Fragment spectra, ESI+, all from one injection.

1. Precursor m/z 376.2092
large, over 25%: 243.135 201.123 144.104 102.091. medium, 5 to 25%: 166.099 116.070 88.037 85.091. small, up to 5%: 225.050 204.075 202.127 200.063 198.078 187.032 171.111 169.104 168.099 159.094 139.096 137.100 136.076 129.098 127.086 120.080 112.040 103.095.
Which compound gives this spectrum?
Likely formula C16H29N3O7 ([M+H]+, ion C16H30N3O7+). Retention time: 1.9 min.
Candidates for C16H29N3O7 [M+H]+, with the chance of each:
- CC(=O)N(O)CCCCCNC(=O)CCC(=O)N(O)CCCCC(=O)O (in silico): 22%
- other: 78%
Peak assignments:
- 102.091 C5H12NO+
- 116.070 C5H10NO2+
- 120.080 C8H10N+
- 136.076 C8H10NO+
- 144.104 C7H14NO2+
- 198.078 C9H12NO4+ (loss of C7H18N2O3)
- 201.123 C9H17N2O3+ (loss of C7H13NO4)
- 243.135 C11H19N2O4+ (loss of C5H11NO3)

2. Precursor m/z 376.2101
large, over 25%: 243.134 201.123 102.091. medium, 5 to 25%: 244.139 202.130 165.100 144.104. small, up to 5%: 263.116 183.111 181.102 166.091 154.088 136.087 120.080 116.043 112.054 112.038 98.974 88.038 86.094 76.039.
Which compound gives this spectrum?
Likely formula C16H29N3O7 ([M+H]+, ion C16H30N3O7+). Retention time: 1.8 min.
Candidates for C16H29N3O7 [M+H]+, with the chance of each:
- CC(=O)N(O)CCCCCNC(=O)CCC(=O)N(O)CCCCC(=O)O (in silico): 22%
- other: 78%
Peak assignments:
- 102.091 C5H12NO+
- 120.080 C8H10N+
- 154.088 C8H12NO2+
- 201.123 C9H17N2O3+ (loss of C7H13NO4)
- 243.134 C11H19N2O4+ (loss of C5H11NO3)

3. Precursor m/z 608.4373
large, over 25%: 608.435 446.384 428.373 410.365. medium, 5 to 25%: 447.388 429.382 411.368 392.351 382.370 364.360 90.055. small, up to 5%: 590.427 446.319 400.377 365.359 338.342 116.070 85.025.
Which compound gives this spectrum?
Likely formula C31H61NO10 ([M+H]+, ion C31H62NO10+). Retention time: 2.9 min.
Peak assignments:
- 90.055 C3H8NO2+
- 116.070 C5H10NO2+
- 364.360 C24H46NO+
- 382.370 C24H48NO2+
- 410.365 C25H48NO3+ (loss of C6H14O7)
- 428.373 C25H50NO4+ (loss of C6H12O6)
- 446.384 C25H52NO5+ (loss of C6H10O5)
- 608.435 precursor

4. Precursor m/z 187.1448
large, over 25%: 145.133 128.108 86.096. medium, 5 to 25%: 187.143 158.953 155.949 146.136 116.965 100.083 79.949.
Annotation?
[M+H]+ of C9H18N2O2: N-(5-acetamidopentyl)acetamide, CC(=O)NCCCCCNC(C)=O, or an isomer much like it. Retention time: 0.6 min.
Candidates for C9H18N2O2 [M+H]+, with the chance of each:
- N-(5-acetamidopentyl)acetamide, CC(=O)NCCCCCNC(C)=O: 49%
- other: 51%
Peak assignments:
- 86.096 C5H12N+ (loss of C4H7NO2)
- 128.108 C7H14NO+ (loss of C2H5NO)
- 145.133 C7H17N2O+ (loss of C2H2O)
- 187.143 precursor

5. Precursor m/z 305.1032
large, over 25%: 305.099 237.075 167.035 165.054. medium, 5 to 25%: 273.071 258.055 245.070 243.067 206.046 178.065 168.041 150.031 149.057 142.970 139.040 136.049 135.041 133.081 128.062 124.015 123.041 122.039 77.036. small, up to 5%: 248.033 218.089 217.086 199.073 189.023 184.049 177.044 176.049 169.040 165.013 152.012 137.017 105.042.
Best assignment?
Likely formula C16H16O6 ([M+H]+, ion C16H17O6+). Retention time: 2.4 min.
Candidates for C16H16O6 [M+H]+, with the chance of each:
- 6-O-desmethyldechlorogriseofulvin, COC1=CC(=O)CC(C)C12Oc1cc(O)cc(OC)c1C2=O: 8%
- COC1=CC(=O)CC(C)C12Oc1cc(OC)cc(O)c1C2=O: 3%
- other: 89%
Peak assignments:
- 139.040 C7H7O3+ (loss of C9H10O3)
- 165.054 C9H9O3+ (loss of C7H8O3)
- 167.035 C8H7O4+ (loss of C8H10O2)
- 199.073 C13H11O2+ (loss of C3H6O4)
- 237.075 C12H13O5+ (loss of C4H4O)
- 243.067 C14H11O4+ (loss of C2H6O2)
- 305.099 precursor

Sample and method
MS platform: Maxis II HD Bruker q-TOF
Preparation in this study: Pooled pure compounds per plate column, analysed by LC-ESI-MS/MS on a Maxis II HD Bruker q-TOF in positive mode with one LC method.
Run type: standard
Material: 1H-pyrrole-2-carboxylic acid
Project: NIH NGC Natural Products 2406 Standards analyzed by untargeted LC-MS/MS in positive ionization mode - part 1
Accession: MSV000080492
